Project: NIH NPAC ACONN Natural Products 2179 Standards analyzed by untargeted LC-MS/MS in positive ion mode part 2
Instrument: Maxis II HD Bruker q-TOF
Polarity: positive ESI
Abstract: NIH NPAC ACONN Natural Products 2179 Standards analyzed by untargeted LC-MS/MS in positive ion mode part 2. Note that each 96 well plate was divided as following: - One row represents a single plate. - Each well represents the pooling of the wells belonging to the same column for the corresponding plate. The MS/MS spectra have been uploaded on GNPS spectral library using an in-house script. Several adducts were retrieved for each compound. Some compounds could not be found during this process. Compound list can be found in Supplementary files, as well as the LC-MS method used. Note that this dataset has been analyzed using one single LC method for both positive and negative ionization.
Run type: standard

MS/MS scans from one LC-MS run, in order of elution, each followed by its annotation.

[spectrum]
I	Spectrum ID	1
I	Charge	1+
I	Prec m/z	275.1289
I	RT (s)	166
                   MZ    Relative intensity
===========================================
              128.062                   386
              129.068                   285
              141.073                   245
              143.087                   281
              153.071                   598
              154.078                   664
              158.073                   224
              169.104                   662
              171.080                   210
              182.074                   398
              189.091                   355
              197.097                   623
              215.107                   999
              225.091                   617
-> The ion is C16H19O4+. Confidence 1.00.

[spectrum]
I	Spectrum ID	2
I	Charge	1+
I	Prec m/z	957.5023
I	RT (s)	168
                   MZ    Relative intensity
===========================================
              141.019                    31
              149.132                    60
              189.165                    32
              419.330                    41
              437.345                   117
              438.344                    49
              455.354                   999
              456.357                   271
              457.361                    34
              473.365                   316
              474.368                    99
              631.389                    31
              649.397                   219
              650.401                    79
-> Ion C48H77O19+, likely [M+H]+ of C48H76O19; structure open. Confidence 0.95.

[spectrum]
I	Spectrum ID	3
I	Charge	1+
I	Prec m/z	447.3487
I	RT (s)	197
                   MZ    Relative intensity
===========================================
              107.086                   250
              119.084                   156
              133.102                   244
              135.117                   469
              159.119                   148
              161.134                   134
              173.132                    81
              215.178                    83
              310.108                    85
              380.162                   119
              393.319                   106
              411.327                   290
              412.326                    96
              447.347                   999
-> The ion is C28H47O4+. Confidence 0.99.

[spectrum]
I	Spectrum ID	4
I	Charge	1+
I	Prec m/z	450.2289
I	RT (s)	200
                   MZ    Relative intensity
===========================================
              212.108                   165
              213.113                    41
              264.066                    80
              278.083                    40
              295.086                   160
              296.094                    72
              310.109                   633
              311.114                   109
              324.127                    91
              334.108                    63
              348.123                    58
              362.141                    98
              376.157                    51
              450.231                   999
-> The ion is C27H32NO5+. Likely class: Quinolines and derivatives. Confidence 0.99.
Chance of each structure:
- Yaequinolone J1, COc1ccc(C2(O)c3c(ccc4c3OC(C)(CCC=C(C)C)C=C4)NC(=O)C2OC)cc1 as [M+H]+: 15%
- COc1ccc(C2(O)c3c(ccc(C=CC(C)(O)CCC=C(C)C)c3O)NC(=O)C2OC)cc1 as [M+H-H2O]+: 10%
- Penigequinolone A, COc1ccc(C2(O)c3c(ccc(C=CC4(C)CCC(C)(C)CO4)c3O)NC(=O)C2OC)cc1 as [M+H-H2O]+: 10%
- Pesimquinolone A, COc1ccc(C2(O)c3c(ccc(C4C=C(C)CCC4C(C)(C)O)c3O)NC(=O)C2OC)cc1 as [M+H-H2O]+: 5%
- none of these: 60%

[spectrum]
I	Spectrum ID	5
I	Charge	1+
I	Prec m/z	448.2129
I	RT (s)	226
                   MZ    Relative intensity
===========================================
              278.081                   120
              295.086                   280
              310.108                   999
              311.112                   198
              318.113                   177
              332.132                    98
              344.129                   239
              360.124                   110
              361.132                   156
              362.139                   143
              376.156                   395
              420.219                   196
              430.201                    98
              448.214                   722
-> The ion is C27H30NO5+. Confidence 0.96.
Chance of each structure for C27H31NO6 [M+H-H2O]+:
- COc1ccc(C2(O)c3c(ccc(C=CC(C)=CCC4OC4(C)C)c3O)NC(=O)C2OC)cc1: 14%
- none of these: 86%

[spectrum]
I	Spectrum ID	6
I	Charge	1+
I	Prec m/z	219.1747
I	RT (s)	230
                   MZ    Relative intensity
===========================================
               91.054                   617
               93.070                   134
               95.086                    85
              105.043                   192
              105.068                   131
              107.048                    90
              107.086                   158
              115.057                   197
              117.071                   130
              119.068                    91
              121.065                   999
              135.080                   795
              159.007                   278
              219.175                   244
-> The ion is C15H23O+. Confidence 0.99.

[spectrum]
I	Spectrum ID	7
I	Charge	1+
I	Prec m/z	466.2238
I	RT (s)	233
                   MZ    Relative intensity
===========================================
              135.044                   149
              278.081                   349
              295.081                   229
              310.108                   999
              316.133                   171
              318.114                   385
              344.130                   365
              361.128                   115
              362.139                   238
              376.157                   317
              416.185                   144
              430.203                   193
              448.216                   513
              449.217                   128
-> The ion is C27H32NO6+. Confidence 1.00.
